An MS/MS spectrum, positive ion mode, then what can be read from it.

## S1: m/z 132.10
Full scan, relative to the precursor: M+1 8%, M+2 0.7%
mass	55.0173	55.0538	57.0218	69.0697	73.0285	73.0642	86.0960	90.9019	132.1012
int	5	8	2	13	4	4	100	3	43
ion	C3H3O+ (loss of C3H11NO)	C4H7+ (loss of C2H7NO2)	-	C5H9+ (loss of CH5NO2)	C3H5O2+ (loss of C3H9N)	C4H9O+ (loss of C2H5NO)	C5H12N+ (loss of CH2O2)	-	precursor
ID: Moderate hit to Leucine, CC(C)CC(N)C(=O)O; C6H13NO2 as [M+H]+. The formula is firmer than the structure. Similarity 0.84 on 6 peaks. Eluted at 2.1 min.

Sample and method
Organism or sample type: Mus musculus
Acquired on: ABI Sciex 5600 TripleTOF
Preparation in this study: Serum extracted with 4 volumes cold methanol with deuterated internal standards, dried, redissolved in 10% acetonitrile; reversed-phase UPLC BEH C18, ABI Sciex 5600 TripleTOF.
Genotype: Ahr heterozygous (Ahr+/-)
Material: serum
Treatment: none (chow diet)
Sample: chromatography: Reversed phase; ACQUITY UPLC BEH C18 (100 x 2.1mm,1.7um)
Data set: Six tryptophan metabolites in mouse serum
